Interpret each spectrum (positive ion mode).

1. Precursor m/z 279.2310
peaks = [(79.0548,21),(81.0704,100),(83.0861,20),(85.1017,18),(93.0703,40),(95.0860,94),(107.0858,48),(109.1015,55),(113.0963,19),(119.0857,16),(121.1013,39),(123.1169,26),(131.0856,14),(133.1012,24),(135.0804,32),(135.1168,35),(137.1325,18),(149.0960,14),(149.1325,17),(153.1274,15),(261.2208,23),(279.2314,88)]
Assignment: Ion formula C18H31O2+; adduct and structure open. Class: Fatty Acyls. It comes off at 293 s.
Assigned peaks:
79.0548 C6H7+
81.0704 C6H9+
83.0861 C6H11+
85.1017 C6H13+
93.0703 C7H9+
95.0860 C7H11+
107.0858 C8H11+
109.1015 C8H13+
113.0963 C7H13O+
119.0857 C9H11+
121.1013 C9H13+
123.1169 C9H15+
131.0856 C10H11+
135.0804 C9H11O+
135.1168 C10H15+
137.1325 C10H17+
149.0960 C10H13O+
149.1325 C11H17+
153.1274 C10H17O+
261.2208 C18H29O+
279.2314 C18H31O2+ precursor

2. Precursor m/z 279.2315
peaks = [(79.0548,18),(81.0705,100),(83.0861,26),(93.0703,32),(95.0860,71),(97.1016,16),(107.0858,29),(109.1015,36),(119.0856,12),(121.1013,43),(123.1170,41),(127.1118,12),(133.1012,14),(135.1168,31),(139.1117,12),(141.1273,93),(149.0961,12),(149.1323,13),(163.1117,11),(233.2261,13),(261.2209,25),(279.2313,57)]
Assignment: Ion formula C18H31O2+; adduct and structure open. Class: Fatty Acyls. It comes off at 299 s.
Assigned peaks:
79.0548 C6H7+
81.0705 C6H9+
83.0861 C6H11+
93.0703 C7H9+
95.0860 C7H11+
97.1016 C7H13+
107.0858 C8H11+
109.1015 C8H13+
119.0856 C9H11+
121.1013 C9H13+
123.1170 C9H15+
127.1118 C8H15O+
135.1168 C10H15+
139.1117 C9H15O+
141.1273 C9H17O+
149.0961 C10H13O+
149.1323 C11H17+
163.1117 C11H15O+
233.2261 C17H29+
261.2209 C18H29O+
279.2313 C18H31O2+ precursor

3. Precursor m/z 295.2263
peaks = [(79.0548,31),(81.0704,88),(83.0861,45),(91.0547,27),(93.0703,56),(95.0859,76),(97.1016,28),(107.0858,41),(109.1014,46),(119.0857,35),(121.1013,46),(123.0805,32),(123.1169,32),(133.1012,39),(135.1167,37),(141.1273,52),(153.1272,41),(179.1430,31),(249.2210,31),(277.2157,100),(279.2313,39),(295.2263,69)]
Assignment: Ion formula C18H31O3+; adduct and structure open. It comes off at 299 s.
Assigned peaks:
79.0548 C6H7+
81.0704 C6H9+
83.0861 C6H11+
91.0547 C7H7+
93.0703 C7H9+
95.0859 C7H11+
97.1016 C7H13+
107.0858 C8H11+
109.1014 C8H13+
119.0857 C9H11+
121.1013 C9H13+
123.0805 C8H11O+
123.1169 C9H15+
135.1167 C10H15+
141.1273 C9H17O+
153.1272 C10H17O+
179.1430 C12H19O+
249.2210 C17H29O+
277.2157 C18H29O2+
295.2263 C18H31O3+ precursor

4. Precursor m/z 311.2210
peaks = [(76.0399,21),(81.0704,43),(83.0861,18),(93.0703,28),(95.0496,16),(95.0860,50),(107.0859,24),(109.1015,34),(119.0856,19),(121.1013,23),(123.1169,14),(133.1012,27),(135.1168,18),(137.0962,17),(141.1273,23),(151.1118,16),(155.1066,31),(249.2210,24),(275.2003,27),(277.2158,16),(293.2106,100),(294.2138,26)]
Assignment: Ion formula C18H31O4+; adduct and structure open. Class: Fatty Acyls. It comes off at 303 s.
Assigned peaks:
81.0704 C6H9+
83.0861 C6H11+
93.0703 C7H9+
95.0496 C6H7O+
95.0860 C7H11+
107.0859 C8H11+
109.1015 C8H13+
119.0856 C9H11+
121.1013 C9H13+
123.1169 C9H15+
135.1168 C10H15+
137.0962 C9H13O+
141.1273 C9H17O+
151.1118 C10H15O+
155.1066 C9H15O2+
249.2210 C17H29O+
275.2003 C18H27O2+
293.2106 C18H29O3+

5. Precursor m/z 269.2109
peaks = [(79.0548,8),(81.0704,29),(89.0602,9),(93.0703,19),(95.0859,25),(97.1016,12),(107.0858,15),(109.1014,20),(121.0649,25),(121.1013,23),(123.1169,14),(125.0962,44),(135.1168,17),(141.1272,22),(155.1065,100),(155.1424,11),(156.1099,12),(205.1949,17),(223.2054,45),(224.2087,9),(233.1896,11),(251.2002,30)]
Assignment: Ion formula C16H29O3+; adduct and structure open. It comes off at 312 s.
Assigned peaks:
79.0548 C6H7+
81.0704 C6H9+
93.0703 C7H9+
95.0859 C7H11+
97.1016 C7H13+
107.0858 C8H11+
109.1014 C8H13+
121.0649 C8H9O+
121.1013 C9H13+
123.1169 C9H15+
125.0962 C8H13O+
135.1168 C10H15+
141.1272 C9H17O+
155.1065 C9H15O2+
155.1424 C10H19O+
205.1949 C15H25+
223.2054 C15H27O+
233.1896 C16H25O+
251.2002 C16H27O2+

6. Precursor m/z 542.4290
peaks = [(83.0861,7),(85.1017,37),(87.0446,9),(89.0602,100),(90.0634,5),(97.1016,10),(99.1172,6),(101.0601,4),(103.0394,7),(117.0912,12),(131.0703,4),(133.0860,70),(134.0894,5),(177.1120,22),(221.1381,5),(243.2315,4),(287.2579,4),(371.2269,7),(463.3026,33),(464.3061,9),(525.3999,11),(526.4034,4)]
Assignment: Likely formula C27H56O9 ([M+NH4]+, ion C27H60NO9+). Class: Organooxygen compounds. It comes off at 315 s.
Assigned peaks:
83.0861 C6H11+
85.1017 C6H13+
87.0446 C4H7O2+
89.0602 C4H9O2+
97.1016 C7H13+
99.1172 C7H15+
103.0394 C4H7O3+
117.0912 C6H13O2+
131.0703 C6H11O3+
221.1381 C10H21O5+
287.2579 C17H35O3+
371.2269 C16H35O9+
525.3999 C27H57O9+
Ranked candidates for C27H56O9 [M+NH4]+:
CCCCCCCCCCCOCCOCCOCCOCCOCCOCCOCCOCCO: 37%
CC(C)CCCCCCCCOCCOCCOCCOCCOCCOCCOCCOCCO (in silico): 3%
something else: 60%

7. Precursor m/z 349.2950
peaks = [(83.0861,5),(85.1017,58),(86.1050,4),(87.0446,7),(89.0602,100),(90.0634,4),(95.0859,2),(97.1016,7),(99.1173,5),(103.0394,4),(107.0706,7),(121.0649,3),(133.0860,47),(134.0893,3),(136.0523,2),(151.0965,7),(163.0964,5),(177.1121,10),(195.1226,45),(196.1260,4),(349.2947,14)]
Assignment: Likely formula C19H40O5 ([M+H]+, ion C19H41O5+). Class: Organooxygen compounds. It comes off at 316 s.
Assigned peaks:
83.0861 C6H11+
85.1017 C6H13+
87.0446 C4H7O2+
97.1016 C7H13+
99.1173 C7H15+
103.0394 C4H7O3+
107.0706 C4H11O3+
151.0965 C6H15O4+
163.0964 C7H15O4+
195.1226 C8H19O5+
349.2947 C19H41O5+ precursor
Ranked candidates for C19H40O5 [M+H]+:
2-[2-[2-(2-undecoxyethoxy)ethoxy]ethoxy]ethanol, CCCCCCCCCCCOCCOCCOCCOCCO: 30%
2-[2-[2-[2-(3-methyldecoxy)ethoxy]ethoxy]ethoxy]ethanol, CCCCCCCC(C)CCOCCOCCOCCOCCO: 6%
2-[2-[2-[2-(2-methyldecoxy)ethoxy]ethoxy]ethoxy]ethanol, CCCCCCCCC(C)COCCOCCOCCOCCO: 5%
2-[2-[2-[2-(9-methyldecoxy)ethoxy]ethoxy]ethoxy]ethanol, CC(C)CCCCCCCCOCCOCCOCCOCCO: 4%
2-[2-[2-[2-(4-methyldecoxy)ethoxy]ethoxy]ethoxy]ethanol, CCCCCCC(C)CCCOCCOCCOCCOCCO: 3%
something else: 52%

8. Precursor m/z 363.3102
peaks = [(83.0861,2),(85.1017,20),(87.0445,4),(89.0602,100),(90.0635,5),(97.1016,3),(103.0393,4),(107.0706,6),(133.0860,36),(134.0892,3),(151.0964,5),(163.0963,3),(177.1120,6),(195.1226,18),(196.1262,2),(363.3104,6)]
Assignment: Ion formula C20H43O5+; adduct and structure open. Class: Organooxygen compounds. It comes off at 317 s.
Assigned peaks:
85.1017 C6H13+
107.0706 C4H11O3+
151.0964 C6H15O4+
195.1226 C8H19O5+
363.3104 C20H43O5+ precursor

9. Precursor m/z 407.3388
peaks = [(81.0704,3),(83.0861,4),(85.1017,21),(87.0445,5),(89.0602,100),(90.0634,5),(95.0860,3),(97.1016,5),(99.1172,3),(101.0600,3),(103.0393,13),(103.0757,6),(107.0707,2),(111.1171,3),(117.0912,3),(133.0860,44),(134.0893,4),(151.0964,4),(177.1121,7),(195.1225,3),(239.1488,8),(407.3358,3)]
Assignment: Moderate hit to Laureth-5, CCCCCCCCCCCCOCCOCCOCCOCCOCCO; C22H46O6 as [M+H]+. The formula is firmer than the structure. Chain isomers are possible. (Organic oxygen compounds > Organooxygen compounds). It comes off at 318 s.
Assigned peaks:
83.0861 C6H11+
85.1017 C6H13+
87.0445 C4H7O2+
97.1016 C7H13+
99.1172 C7H15+
111.1171 C8H15+
117.0912 C6H13O2+
151.0964 C6H15O4+
195.1225 C8H19O5+
239.1488 C10H23O6+
407.3358 C22H47O6+ precursor

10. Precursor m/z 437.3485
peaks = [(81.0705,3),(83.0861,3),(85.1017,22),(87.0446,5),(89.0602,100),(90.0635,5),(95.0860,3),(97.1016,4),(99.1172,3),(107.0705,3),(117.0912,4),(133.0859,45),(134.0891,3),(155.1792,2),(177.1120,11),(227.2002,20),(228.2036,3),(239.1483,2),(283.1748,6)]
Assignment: Likely formula C23H48O7 ([M+H]+, ion C23H49O7+). Class: Organooxygen compounds. It comes off at 325 s.
Assigned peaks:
85.1017 C6H13+
87.0446 C4H7O2+
89.0602 C4H9O2+
97.1016 C7H13+
117.0912 C6H13O2+
227.2002 C14H27O2+
283.1748 C12H27O7+
Ranked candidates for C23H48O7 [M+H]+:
CCCCCCCCCCCOCCOCCOCCOCCOCCOCCO: 47%
something else: 53%

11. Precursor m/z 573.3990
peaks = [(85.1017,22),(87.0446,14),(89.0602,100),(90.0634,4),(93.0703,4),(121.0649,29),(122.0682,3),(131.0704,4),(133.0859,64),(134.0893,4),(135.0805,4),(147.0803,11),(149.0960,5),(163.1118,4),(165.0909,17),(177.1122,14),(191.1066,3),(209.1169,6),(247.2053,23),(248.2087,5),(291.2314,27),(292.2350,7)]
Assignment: Ion formula C31H57O9+; adduct and structure open. Class: Phenol ethers. It comes off at 326 s.
Assigned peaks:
85.1017 C6H13+
87.0446 C4H7O2+
121.0649 C8H9O+
131.0704 C6H11O3+
147.0803 C10H11O+
149.0960 C10H13O+
165.0909 C10H13O2+
209.1169 C12H17O3+
247.2053 C17H27O+
291.2314 C19H31O2+

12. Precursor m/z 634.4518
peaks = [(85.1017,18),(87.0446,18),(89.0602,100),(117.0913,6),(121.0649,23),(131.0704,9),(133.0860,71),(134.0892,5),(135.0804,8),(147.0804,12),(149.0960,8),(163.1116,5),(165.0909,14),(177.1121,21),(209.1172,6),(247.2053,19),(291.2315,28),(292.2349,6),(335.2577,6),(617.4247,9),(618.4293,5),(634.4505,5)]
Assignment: Putatively Nonoxynol-9 (C33H60O10, [M+NH4]+): CCCCCCCCCc1ccc(OCCOCCOCCOCCOCCOCCOCCOCCOCCO)cc1. (Benzenoids > Phenol ethers). It comes off at 329 s.
Assigned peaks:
85.1017 C6H13+ from *CCCCCC
87.0446 C4H7O2+
89.0602 C4H9O2+ from *CCOCCO
121.0649 C8H9O+
131.0704 C6H11O3+
135.0804 C9H11O+
147.0804 C10H11O+
149.0960 C10H13O+
163.1116 C11H15O+
165.0909 C10H13O2+
209.1172 C12H17O3+
247.2053 C17H27O+ from *CCOc1ccc(CCCCCCCCC)cc1
291.2315 C19H31O2+ from *CCOCCOc1ccc(CCCCCCCCC)cc1
335.2577 C21H35O3+ from *CCOCCOCCOc1ccc(CCCCCCCCC)cc1
617.4247 C33H61O10+
634.4505 C33H64NO10+ precursor

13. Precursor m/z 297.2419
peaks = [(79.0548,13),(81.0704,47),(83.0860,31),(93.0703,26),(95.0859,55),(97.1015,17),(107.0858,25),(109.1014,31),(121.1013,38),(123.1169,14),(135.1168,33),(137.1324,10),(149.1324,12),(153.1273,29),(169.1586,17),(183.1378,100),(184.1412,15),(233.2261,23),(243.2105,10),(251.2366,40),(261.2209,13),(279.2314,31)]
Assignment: Ion formula C18H33O3+; adduct and structure open. It comes off at 330 s.
Assigned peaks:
79.0548 C6H7+
81.0704 C6H9+
83.0860 C6H11+
93.0703 C7H9+
95.0859 C7H11+
97.1015 C7H13+
107.0858 C8H11+
109.1014 C8H13+
121.1013 C9H13+
123.1169 C9H15+
135.1168 C10H15+
137.1324 C10H17+
149.1324 C11H17+
153.1273 C10H17O+
169.1586 C11H21O+
183.1378 C11H19O2+
233.2261 C17H29+
243.2105 C18H27+
251.2366 C17H31O+
261.2209 C18H29O+
279.2314 C18H31O2+

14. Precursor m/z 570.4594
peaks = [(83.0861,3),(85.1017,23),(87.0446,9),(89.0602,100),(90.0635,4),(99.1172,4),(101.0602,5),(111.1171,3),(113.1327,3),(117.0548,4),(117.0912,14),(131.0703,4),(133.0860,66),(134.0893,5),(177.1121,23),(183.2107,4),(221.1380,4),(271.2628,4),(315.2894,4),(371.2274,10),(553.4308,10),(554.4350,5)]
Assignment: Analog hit: Polidocanol | CCCCCCCCCCCCOCCOCCOCCOCCOCCOCCOCCOCCOCCO | [M+NH4]+ | delta -30.0106 | -CH2O. So [M+NH4]+ of C29H60O9. The scaffold is a hypothesis. It comes off at 333 s.
Assigned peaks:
83.0861 C6H11+
85.1017 C6H13+
87.0446 C4H7O2+
89.0602 C4H9O2+
99.1172 C7H15+
101.0602 C5H9O2+
111.1171 C8H15+
113.1327 C8H17+
117.0912 C6H13O2+
131.0703 C6H11O3+
183.2107 C13H27+
221.1380 C10H21O5+
271.2628 C17H35O2+
371.2274 C16H35O9+
553.4308 C29H61O9+

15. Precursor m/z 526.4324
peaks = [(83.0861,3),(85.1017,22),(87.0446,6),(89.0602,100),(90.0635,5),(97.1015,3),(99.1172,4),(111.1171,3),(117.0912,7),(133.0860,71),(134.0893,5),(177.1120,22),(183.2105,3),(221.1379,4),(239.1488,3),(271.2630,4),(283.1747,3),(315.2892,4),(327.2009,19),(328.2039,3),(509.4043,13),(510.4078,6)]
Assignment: Likely formula C27H56O8 ([M+NH4]+, ion C27H60NO8+). Class: Organooxygen compounds. It comes off at 335 s.
Assigned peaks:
85.1017 C6H13+
87.0446 C4H7O2+
117.0912 C6H13O2+
327.2009 C14H31O8+
509.4043 C27H57O8+
Ranked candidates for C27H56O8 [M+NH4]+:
CCCCCCCCCCCCCOCCOCCOCCOCCOCCOCCOCCO: 19%
CCCCCCCCCCCC(C)OCCOCCOCCOCCOCCOCCOCCO (in silico): 10%
something else: 71%

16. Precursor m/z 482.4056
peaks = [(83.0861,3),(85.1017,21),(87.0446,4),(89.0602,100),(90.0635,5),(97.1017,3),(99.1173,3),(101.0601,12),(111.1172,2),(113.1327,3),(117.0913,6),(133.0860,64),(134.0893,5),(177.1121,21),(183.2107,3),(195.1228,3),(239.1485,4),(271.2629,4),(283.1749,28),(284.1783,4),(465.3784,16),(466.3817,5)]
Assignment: Likely formula C25H52O7 ([M+NH4]+, ion C25H56NO7+). Class: Organooxygen compounds. It comes off at 335 s.
Assigned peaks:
85.1017 C6H13+
87.0446 C4H7O2+
101.0601 C5H9O2+
117.0913 C6H13O2+
283.1749 C12H27O7+
465.3784 C25H53O7+
Ranked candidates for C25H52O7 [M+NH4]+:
CCCCCCCCCCCCCOCCOCCOCCOCCOCCOCCO: 30%
CC(C)CCCCCCCCCCOCCOCCOCCOCCOCCOCCO: 9%
something else: 61%

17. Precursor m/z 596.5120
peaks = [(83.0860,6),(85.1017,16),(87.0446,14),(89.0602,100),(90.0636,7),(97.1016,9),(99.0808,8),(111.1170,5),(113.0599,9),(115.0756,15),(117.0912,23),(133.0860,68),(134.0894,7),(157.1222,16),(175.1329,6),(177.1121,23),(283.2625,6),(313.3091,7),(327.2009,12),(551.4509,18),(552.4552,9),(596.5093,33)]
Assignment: Likely formula C32H66O8 ([M+NH4]+, ion C32H70NO8+). It comes off at 361 s.
Assigned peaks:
83.0860 C6H11+
85.1017 C6H13+
87.0446 C4H7O2+
97.1016 C7H13+
99.0808 C6H11O+
111.1170 C8H15+
113.0599 C6H9O2+
115.0756 C6H11O2+
117.0912 C6H13O2+
157.1222 C9H17O2+
175.1329 C9H19O3+
283.2625 C18H35O2+
313.3091 C20H41O2+
327.2009 C14H31O8+
551.4509 C30H63O8+
596.5093 C32H70NO8+ precursor
Ranked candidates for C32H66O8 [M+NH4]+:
CCCCCCCCCCCCCCCCCCOCCOCCOCCOCCOCCOCCOCCO: 47%
something else: 53%

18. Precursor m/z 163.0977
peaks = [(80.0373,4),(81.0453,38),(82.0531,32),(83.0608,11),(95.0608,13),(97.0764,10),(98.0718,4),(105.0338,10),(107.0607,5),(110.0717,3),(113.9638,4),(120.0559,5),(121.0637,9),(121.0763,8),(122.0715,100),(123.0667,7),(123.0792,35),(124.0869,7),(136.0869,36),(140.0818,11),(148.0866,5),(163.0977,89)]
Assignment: Ion formula C8H11N4+; adduct and structure open. It comes off at 386 s.
Assigned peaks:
81.0453 C4H5N2+
83.0608 C4H7N2+
95.0608 C5H7N2+
97.0764 C5H9N2+
107.0607 C6H7N2+
120.0559 C6H6N3+
121.0763 C7H9N2+
122.0715 C6H8N3+
123.0667 C5H7N4+
123.0792 C6H9N3+•
124.0869 C6H10N3+
136.0869 C7H10N3+
163.0977 C8H11N4+ precursor

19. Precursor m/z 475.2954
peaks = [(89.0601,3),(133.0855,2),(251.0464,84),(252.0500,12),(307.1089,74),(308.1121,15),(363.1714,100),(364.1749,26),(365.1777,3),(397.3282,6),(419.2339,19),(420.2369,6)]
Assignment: Likely formula C28H43O4P ([M+H]+, ion C28H44O4P+). Class: Organic phosphoric acids and derivatives. It comes off at 387 s.
Assigned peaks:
251.0464 C12H12O4P+
307.1089 C16H20O4P+
363.1714 C20H28O4P+
419.2339 C24H36O4P+
Ranked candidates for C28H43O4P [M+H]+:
bis(2,4-ditert-butylphenyl) hydrogen phosphate, CC(C)(C)c1ccc(OP(=O)(O)Oc2ccc(C(C)(C)C)cc2C(C)(C)C)c(C(C)(C)C)c1: 30%
bis(2,6-ditert-butylphenyl) hydrogen phosphate, CC(C)(C)c1cccc(C(C)(C)C)c1OP(=O)(O)Oc1c(C(C)(C)C)cccc1C(C)(C)C: 7%
CC(C)(C)CC(C)(C)c1ccc(OP(=O)(O)Oc2ccc(C(C)(C)CC(C)(C)C)cc2)cc1: 4%
bis(3,5-ditert-butylphenyl) hydrogen phosphate, CC(C)(C)c1cc(OP(=O)(O)Oc2cc(C(C)(C)C)cc(C(C)(C)C)c2)cc(C(C)(C)C)c1: 3%
something else: 56%

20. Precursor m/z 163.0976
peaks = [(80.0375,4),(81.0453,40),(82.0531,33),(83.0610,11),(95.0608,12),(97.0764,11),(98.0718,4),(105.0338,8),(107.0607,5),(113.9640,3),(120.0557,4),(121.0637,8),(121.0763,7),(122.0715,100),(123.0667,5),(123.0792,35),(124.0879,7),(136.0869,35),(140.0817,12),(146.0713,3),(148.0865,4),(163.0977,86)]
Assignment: Ion formula C8H11N4+; adduct and structure open. It comes off at 392 s.
Assigned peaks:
81.0453 C4H5N2+
83.0610 C4H7N2+
95.0608 C5H7N2+
97.0764 C5H9N2+
107.0607 C6H7N2+
120.0557 C6H6N3+
121.0763 C7H9N2+
122.0715 C6H8N3+
123.0667 C5H7N4+
123.0792 C6H9N3+•
124.0879 C6H10N3+
136.0869 C7H10N3+
163.0977 C8H11N4+ precursor

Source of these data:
Listed for the study as a whole: Homo sapiens, environmental samples
Acquired on: Orbitrap (Q-Exactive)
Study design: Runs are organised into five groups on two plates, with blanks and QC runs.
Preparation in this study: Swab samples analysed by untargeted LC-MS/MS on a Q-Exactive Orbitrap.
This injection: material: swab
